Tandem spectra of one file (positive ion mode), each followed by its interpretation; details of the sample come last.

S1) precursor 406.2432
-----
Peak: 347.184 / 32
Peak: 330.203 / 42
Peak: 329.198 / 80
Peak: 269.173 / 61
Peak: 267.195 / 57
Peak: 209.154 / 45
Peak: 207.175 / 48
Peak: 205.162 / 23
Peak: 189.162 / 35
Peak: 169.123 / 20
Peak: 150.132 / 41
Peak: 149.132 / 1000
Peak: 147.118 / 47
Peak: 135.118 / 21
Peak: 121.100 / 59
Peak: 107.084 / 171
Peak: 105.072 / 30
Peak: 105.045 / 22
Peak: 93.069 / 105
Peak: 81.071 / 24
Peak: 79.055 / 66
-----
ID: Ion C19H36NO8+, likely [M+NH4]+ of C19H32O8; structure open. Another ion of the same compound would help confirm this. RT 246 s.
Assigned peaks: 79.055: C6H7+; 93.069: C7H9+; 121.100: C9H13+; 149.132: C11H17+; 267.195: C16H27O3+ (loss of C3H9NO5); 269.173: C15H25O4+ (loss of C4H11NO4)

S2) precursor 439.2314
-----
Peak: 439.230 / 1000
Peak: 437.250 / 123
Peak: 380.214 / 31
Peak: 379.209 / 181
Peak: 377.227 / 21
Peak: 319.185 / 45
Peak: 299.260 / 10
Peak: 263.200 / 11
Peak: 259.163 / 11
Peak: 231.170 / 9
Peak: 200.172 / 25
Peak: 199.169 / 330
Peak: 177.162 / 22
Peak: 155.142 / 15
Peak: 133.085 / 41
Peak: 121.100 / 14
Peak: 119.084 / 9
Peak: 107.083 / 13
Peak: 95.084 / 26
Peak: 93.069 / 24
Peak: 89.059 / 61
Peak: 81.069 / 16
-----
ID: Ion C21H36NaO8+, likely [M+Na]+ of C21H36O8; structure open. Likely class: Carboxylic acids and derivatives. RT 277 s.
Possible structures for C21H36O8 [M+Na]+ (probability): 0.16 [(2S,3S,4R)-2,3,4-triacetyloxytridecyl] acetate, CCCCCCCCCC(OC(C)=O)C(OC(C)=O)C(COC(C)=O)OC(C)=O; 0.09 [7-acetyloxy-4,4-bis(3-acetyloxypropyl)heptyl] acetate, CC(=O)OCCCC(CCCOC(C)=O)(CCCOC(C)=O)CCCOC(C)=O; 0.75 other
Assigned peaks: 81.069: C6H9+; 89.059: C4H9O2+; 93.069: C7H9+; 133.085: C6H13O3+; 155.142: C10H19O+; 199.169: C12H23O2+; 319.185: C17H28NaO4+ (loss of C4H8O4); 377.227: C20H34NaO5+ (loss of CH2O3); 439.230: C21H36NaO8+ precursor

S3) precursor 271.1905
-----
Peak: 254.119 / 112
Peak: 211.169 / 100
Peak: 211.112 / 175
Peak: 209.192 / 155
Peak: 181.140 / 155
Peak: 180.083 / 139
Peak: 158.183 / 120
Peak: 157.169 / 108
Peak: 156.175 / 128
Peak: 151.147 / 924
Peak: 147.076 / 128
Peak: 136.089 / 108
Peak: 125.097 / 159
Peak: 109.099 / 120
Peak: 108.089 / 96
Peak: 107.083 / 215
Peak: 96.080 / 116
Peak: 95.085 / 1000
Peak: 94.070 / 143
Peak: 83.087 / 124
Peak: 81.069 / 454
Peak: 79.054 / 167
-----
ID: Composition C15H27O4+; not identified further. RT 280 s.
Assigned peaks: 79.054: C6H7+ (loss of C9H20O4); 81.069: C6H9+ (loss of C9H18O4); 95.085: C7H11+ (loss of C8H16O4); 151.147: C11H19+ (loss of C4H8O4)

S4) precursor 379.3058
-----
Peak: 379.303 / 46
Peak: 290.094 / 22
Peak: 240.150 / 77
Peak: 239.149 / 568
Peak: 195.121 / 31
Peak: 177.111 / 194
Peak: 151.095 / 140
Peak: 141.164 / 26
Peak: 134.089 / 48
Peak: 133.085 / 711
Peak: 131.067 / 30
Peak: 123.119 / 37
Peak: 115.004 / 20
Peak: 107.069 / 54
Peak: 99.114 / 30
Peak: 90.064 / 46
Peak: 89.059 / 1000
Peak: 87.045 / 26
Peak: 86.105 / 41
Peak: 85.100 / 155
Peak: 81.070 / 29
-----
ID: Ion C20H43O6+, likely [M+H]+ of C20H42O6; structure open. Likely class: Organooxygen compounds. RT 287 s.
Possible structures for C20H42O6 [M+H]+ (probability): 0.43 2-[2-[2-[2-(2-decoxyethoxy)ethoxy]ethoxy]ethoxy]ethanol, CCCCCCCCCCOCCOCCOCCOCCOCCO; 0.17 CCCCCCCCC(C)OCCOCCOCCOCCOCCO; 0.04 CCCCCCC(C)CCOCCOCCOCCOCCOCCO; 0.36 other
Assigned peaks: 85.100: C6H13+; 89.059: C4H9O2+; 107.069: C4H11O3+; 133.085: C6H13O3+; 151.095: C6H15O4+; 177.111: C8H17O4+; 379.303: C20H43O6+ precursor

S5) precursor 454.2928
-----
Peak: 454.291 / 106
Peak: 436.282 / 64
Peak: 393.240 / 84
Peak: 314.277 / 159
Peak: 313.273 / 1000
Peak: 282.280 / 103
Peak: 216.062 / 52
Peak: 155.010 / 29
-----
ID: lysophosphatidylethanolamine; LPE 16:0; C21H44NO7P; [M+H]+. The spectrum gives chain length, not branching or attachment site. RT 291 s.
Assigned peaks: 216.062: C5H15NO6P+; 313.273: C19H37O3+ (loss of C2H8NO4P); 454.291: C21H45NO7P+ precursor

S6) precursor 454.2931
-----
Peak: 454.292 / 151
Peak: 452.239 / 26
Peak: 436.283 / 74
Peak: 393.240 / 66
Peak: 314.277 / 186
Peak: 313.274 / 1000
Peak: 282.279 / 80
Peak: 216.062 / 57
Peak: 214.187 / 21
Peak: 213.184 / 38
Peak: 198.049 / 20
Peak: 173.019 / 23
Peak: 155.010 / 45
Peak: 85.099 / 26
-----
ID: Lipid: LPE 16:0 (C21H44NO7P, [M+H]+). Branching and the place of the chain on the backbone are not determined. RT 293 s.
Assigned peaks: 155.010: C3H8O5P+; 216.062: C5H15NO6P+; 282.279: C18H36NO+ (loss of C3H9O6P); 454.292: C21H45NO7P+ precursor

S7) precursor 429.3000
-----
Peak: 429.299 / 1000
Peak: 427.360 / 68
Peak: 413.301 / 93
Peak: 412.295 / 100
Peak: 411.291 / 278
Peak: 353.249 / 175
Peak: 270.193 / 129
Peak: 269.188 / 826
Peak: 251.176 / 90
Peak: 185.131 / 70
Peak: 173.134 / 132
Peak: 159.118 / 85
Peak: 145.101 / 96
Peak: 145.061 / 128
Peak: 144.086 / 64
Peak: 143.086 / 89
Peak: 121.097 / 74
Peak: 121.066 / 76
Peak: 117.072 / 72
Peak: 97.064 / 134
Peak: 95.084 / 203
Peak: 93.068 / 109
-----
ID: Composition C27H41O4+; not identified further. RT 298 s.
Assigned peaks: 93.068: C7H9+; 95.084: C7H11+; 97.064: C6H9O+; 145.101: C11H13+; 185.131: C14H17+; 269.188: C19H25O+ (loss of C8H16O3); 429.299: C27H41O4+ precursor

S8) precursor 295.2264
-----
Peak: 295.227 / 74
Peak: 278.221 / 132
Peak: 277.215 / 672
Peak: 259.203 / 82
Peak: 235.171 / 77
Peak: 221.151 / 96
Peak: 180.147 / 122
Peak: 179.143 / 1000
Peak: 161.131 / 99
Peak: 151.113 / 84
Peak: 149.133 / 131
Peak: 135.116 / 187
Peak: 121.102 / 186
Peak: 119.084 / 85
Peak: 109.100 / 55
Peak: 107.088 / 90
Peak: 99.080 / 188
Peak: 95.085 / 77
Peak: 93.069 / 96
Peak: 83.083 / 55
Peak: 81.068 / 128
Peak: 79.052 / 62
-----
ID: C18H30O3, seen as [M+H]+: FA 18:3;O. Only the carbons, unsaturation and extra oxygens of the chain are known. Compound class: fatty acid. RT 299 s.
Assigned peaks: 93.069: C7H9+; 95.085: C7H11+; 99.080: C6H11O+ (loss of C12H20O2); 109.100: C8H13+ (loss of C10H18O3); 119.084: C9H11+ (loss of C9H20O3); 135.116: C10H15+ (loss of C8H16O3); 161.131: C12H17+ (loss of C6H14O3); 179.143: C12H19O+ (loss of C6H12O2); 277.215: C18H29O2+ (loss of H2O); 295.227: C18H31O3+ precursor

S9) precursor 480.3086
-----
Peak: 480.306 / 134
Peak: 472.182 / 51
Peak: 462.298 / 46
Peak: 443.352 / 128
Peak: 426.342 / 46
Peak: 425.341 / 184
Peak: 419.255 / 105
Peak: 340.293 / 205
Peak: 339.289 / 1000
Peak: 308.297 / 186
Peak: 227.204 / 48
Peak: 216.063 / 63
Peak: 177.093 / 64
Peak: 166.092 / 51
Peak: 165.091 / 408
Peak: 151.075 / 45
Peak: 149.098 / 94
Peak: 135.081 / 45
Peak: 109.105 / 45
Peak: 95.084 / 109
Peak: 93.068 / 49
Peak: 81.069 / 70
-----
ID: LPE 18:1, C23H46NO7P, [M+H]+; lysophosphatidylethanolamine by its class-specific fragments. Double-bond position and branching are not determined. RT 300 s.
Assigned peaks: 81.069: C6H9+; 151.075: C9H11O2+; 165.091: C10H13O2+; 419.255: C21H40O6P+ (loss of C2H7NO); 480.306: C23H47NO7P+ precursor

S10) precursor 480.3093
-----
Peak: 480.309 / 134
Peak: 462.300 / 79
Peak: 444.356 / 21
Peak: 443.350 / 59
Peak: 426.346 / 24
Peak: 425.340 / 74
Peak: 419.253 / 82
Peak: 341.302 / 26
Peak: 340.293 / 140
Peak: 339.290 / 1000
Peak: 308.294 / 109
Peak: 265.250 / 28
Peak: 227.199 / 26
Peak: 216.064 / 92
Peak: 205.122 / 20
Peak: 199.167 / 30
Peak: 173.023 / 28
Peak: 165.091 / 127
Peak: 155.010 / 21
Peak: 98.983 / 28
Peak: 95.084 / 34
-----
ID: LPE 18:1, C23H46NO7P, [M+H]+; lysophosphatidylethanolamine by its class-specific fragments. Double-bond position and branching are not determined. RT 301 s.
Assigned peaks: 308.294: C20H38NO+ (loss of C3H9O6P); 419.253: C21H40O6P+ (loss of C2H7NO); 480.309: C23H47NO7P+ precursor

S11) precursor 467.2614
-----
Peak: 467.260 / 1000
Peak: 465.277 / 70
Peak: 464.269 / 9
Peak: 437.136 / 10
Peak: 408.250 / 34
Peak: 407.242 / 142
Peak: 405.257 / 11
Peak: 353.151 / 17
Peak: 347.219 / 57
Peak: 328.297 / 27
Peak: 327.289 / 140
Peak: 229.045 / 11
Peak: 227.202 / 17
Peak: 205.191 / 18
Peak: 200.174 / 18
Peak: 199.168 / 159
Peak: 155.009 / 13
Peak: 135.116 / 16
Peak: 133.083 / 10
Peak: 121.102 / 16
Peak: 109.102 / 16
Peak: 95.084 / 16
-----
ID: Ion C23H40NaO8+, likely [M+Na]+ of C23H40O8; structure open. RT 304 s.
Assigned peaks: 95.084: C7H11+; 135.116: C10H15+; 199.168: C12H23O2+; 327.289: C20H39O3+ (loss of C3HNaO5); 347.219: C21H31O4+ (loss of C2H9NaO4); 407.242: C23H35O6+ (loss of H5NaO2); 408.250: C23H36O6+•; 467.260: C23H40NaO8+ precursor

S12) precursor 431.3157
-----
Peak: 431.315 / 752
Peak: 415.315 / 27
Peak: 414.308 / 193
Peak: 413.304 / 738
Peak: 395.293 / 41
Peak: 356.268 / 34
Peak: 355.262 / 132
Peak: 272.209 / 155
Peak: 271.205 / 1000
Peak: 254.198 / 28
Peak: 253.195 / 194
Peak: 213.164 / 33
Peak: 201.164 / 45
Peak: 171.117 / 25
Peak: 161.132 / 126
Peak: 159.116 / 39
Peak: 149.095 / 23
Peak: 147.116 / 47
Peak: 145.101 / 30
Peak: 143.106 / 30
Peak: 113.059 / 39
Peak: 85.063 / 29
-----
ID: Ion C27H43O4+, likely [M+H]+ of C27H42O4; structure open. Likely class: Steroids and steroid derivatives. RT 324 s.
Assigned peaks: 147.116: C11H15+; 161.132: C12H17+; 271.205: C19H27O+ (loss of C8H16O3); 355.262: C24H35O2+ (loss of C3H8O2); 395.293: C27H39O2+ (loss of 2 H2O); 413.304: C27H41O3+ (loss of H2O)

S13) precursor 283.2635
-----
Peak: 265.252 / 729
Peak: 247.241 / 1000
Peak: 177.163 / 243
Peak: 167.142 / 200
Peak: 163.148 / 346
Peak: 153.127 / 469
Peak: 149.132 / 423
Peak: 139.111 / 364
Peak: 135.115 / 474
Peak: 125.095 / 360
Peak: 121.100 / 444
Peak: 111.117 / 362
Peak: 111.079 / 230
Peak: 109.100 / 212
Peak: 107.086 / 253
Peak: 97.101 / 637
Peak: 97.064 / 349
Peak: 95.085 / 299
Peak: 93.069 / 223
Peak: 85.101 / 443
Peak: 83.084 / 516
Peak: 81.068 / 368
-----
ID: Composition C18H35O2+; not identified further. RT 327 s.
Assigned peaks: 81.068: C6H9+; 85.101: C6H13+ (loss of C12H22O2); 93.069: C7H9+ (loss of C11H26O2); 95.085: C7H11+ (loss of C11H24O2); 97.064: C6H9O+ (loss of C12H26O); 97.101: C7H13+ (loss of C11H22O2); 107.086: C8H11+ (loss of C10H24O2); 109.100: C8H13+ (loss of C10H22O2); 111.079: C7H11O+ (loss of C11H24O); 111.117: C8H15+ (loss of C10H20O2); 121.100: C9H13+ (loss of C9H22O2); 125.095: C8H13O+ (loss of C10H22O); 135.115: C10H15+ (loss of C8H20O2); 139.111: C9H15O+ (loss of C9H20O); 149.132: C11H17+ (loss of C7H18O2); 153.127: C10H17O+ (loss of C8H18O); 167.142: C11H19O+ (loss of C7H16O); 247.241: C18H31+ (loss of 2 H2O); 265.252: C18H33O+ (loss of H2O)

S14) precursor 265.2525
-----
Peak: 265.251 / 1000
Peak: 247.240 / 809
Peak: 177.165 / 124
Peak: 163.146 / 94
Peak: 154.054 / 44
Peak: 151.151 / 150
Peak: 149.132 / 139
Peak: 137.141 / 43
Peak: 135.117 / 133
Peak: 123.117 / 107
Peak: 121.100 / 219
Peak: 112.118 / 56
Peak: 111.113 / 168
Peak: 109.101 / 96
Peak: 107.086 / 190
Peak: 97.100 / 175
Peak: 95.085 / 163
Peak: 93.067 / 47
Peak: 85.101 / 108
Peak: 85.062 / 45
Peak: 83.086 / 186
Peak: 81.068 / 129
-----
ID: Composition C18H33O+; not identified further. RT 329 s.
Assigned peaks: 83.086: C6H11+ (loss of C12H22O); 85.101: C6H13+ (loss of C12H20O); 95.085: C7H11+ (loss of C11H22O); 97.100: C7H13+ (loss of C11H20O); 109.101: C8H13+ (loss of C10H20O); 121.100: C9H13+ (loss of C9H20O); 123.117: C9H15+ (loss of C9H18O); 135.117: C10H15+ (loss of C8H18O); 149.132: C11H17+ (loss of C7H16O); 247.240: C18H31+ (loss of H2O); 265.251: C18H33O+ precursor

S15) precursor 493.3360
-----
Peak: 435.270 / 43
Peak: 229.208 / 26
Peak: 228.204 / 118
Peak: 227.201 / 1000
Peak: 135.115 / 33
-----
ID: Not annotated. RT 351 s.

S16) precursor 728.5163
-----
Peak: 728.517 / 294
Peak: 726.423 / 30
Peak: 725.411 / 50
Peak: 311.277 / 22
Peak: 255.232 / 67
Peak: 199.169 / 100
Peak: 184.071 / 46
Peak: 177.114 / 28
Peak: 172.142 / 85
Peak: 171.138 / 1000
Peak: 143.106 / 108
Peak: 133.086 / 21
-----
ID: Ion C36H74NO13+, likely [M+NH4]+ of C36H70O13; structure open. RT 372 s.
Possible structures for C36H70O13 [M+NH4]+ (probability): 0.45 CCCCCCCC(=O)OCCOCCOCCOCCOCCOCCOCCOCCOCCOCCOC(=O)CCCCCCC; 0.15 CCCCCCCC(=O)OCCOCCOCCOCCOCCOCCOCCOCCOCCOCCOC(=O)C(CC)CCCC; 0.04 CCCCC(CC)C(=O)OCCOCCOCCOCCOCCOCCOCCOCCOCCOCCOC(=O)C(CC)CCCC; 0.36 other
Assigned peaks: 143.106: C8H15O2+; 171.138: C10H19O2+; 728.517: C36H74NO13+ precursor

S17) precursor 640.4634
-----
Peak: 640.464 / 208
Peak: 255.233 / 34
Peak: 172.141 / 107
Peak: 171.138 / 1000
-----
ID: Ion C32H66NO11+, likely [M+NH4]+ of C32H62O11; structure open. Likely class: Fatty Acyls. RT 375 s.
Possible structures for C32H62O11 [M+NH4]+ (probability): 0.49 CCCCCCCC(=O)OCCOCCOCCOCCOCCOCCOCCOCCOC(=O)CCCCCCC; 0.05 CCCCCCCC(=O)OCCOCCOCCOCCOCCOCCOCCOCCOC(=O)C(CC)CCCC; 0.46 other
Assigned peaks: 171.138: C10H19O2+; 640.464: C32H66NO11+ precursor

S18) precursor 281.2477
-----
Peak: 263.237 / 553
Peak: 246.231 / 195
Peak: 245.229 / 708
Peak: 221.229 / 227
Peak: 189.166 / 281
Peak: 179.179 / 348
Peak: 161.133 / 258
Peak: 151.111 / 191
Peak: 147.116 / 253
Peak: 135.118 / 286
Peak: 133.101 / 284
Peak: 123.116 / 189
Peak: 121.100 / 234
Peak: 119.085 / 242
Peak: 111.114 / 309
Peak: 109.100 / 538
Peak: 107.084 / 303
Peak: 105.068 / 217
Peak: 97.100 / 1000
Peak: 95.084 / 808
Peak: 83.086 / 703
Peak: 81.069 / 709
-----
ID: Composition C18H33O2+; not identified further. Likely class: Fatty Acyls. RT 389 s.
Assigned peaks: 81.069: C6H9+; 83.086: C6H11+ (loss of C12H22O2); 95.084: C7H11+ (loss of C11H22O2); 97.100: C7H13+ (loss of C11H20O2); 107.084: C8H11+ (loss of C10H22O2); 109.100: C8H13+ (loss of C10H20O2); 119.085: C9H11+ (loss of C9H22O2); 121.100: C9H13+ (loss of C9H20O2); 123.116: C9H15+ (loss of C9H18O2); 133.101: C10H13+ (loss of C8H20O2); 147.116: C11H15+ (loss of C7H18O2); 151.111: C10H15O+ (loss of C8H18O); 179.179: C13H23+ (loss of C5H10O2); 263.237: C18H31O+ (loss of H2O)

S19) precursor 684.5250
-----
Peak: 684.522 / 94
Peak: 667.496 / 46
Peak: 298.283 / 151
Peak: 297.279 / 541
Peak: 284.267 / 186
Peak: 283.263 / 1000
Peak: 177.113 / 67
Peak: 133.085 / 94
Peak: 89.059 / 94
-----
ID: Not annotated. RT 428 s.

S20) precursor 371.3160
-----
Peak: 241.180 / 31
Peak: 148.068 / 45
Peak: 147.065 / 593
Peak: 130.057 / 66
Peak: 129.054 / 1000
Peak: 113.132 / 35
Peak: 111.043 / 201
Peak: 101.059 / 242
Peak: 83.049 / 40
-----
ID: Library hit: Di(2-ethylhexyl) adipate; C22H42O4; [M+H]+; CCCCC(CC)COC(=O)CCCCC(=O)OCC(CC)CCCC. Compound class: Lipids and lipid-like molecules > Fatty Acyls. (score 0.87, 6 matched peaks). RT 463 s.
Assigned peaks: 101.059: C5H9O2+; 111.043: C6H7O2+; 129.054: C6H9O3+; 147.065: C6H11O4+

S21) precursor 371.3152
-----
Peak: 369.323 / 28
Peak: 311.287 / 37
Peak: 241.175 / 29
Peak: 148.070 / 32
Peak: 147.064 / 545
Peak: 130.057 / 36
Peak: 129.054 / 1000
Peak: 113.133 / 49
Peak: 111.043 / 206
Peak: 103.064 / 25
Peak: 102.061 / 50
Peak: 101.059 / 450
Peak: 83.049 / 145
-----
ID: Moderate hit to Di(2-ethylhexyl) adipate, CCCCC(CC)COC(=O)CCCCC(=O)OCC(CC)CCCC; C22H42O4 as [M+H]+. The formula is firmer than the structure. Class: Lipids and lipid-like molecules / Fatty Acyls. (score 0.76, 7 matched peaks). RT 465 s.
Assigned peaks: 83.049: C5H7O+; 101.059: C5H9O2+; 111.043: C6H7O2+; 129.054: C6H9O3+; 147.064: C6H11O4+

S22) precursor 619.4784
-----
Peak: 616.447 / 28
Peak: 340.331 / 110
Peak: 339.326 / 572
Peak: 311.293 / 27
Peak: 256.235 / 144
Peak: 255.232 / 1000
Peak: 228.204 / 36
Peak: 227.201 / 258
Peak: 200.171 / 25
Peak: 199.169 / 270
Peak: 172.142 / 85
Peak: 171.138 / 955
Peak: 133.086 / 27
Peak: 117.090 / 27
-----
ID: Unassigned. RT 487 s.

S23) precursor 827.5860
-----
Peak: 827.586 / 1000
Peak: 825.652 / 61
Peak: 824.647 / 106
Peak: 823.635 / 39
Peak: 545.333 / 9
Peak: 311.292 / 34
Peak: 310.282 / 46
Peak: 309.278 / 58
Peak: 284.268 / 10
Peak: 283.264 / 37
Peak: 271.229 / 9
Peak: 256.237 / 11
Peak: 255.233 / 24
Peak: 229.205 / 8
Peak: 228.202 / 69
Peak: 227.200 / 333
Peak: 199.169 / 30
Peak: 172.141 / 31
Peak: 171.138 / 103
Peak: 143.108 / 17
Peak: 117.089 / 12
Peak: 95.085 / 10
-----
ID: No annotation. RT 512 s.

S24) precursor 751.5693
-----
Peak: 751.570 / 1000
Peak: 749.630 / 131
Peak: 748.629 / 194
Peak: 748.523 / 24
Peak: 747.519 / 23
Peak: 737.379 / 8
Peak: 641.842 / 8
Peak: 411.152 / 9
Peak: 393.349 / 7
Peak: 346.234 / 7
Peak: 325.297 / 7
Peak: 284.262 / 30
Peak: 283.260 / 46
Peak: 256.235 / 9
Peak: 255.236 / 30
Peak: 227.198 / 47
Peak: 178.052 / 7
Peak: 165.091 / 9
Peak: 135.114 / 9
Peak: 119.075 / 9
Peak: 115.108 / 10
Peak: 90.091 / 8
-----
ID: No confident match or formula. RT 574 s.

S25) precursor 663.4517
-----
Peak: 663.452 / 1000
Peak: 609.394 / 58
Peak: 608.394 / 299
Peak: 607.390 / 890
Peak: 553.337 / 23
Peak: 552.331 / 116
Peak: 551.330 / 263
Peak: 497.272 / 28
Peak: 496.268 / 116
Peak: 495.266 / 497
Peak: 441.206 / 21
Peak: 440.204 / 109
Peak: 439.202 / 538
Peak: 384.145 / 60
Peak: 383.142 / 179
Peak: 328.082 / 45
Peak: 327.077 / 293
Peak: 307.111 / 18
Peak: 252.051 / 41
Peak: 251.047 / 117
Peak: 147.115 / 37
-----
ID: Putatively Tris(2,4-di-tert-butylphenyl)phosphate (C42H63O4P, [M+H]+): CC(C)(C)c1ccc(OP(=O)(Oc2ccc(C(C)(C)C)cc2C(C)(C)C)Oc2ccc(C(C)(C)C)cc2C(C)(C)C)c(C(C)(C)C)c1 Regioisomers cannot be ruled out by MS2. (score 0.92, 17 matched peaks). RT 583 s.
Assigned peaks: 439.202: C26H32O4P+; 607.390: C38H56O4P+ (loss of C4H8); 663.452: C42H64O4P+ precursor

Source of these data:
Organism or sample type: Homo sapiens
Mass spectrometer: maXis
Sample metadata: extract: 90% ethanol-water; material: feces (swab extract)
Data set: AMG Veg 500 09222016
Tags: fecal, American Gut, plant eaters
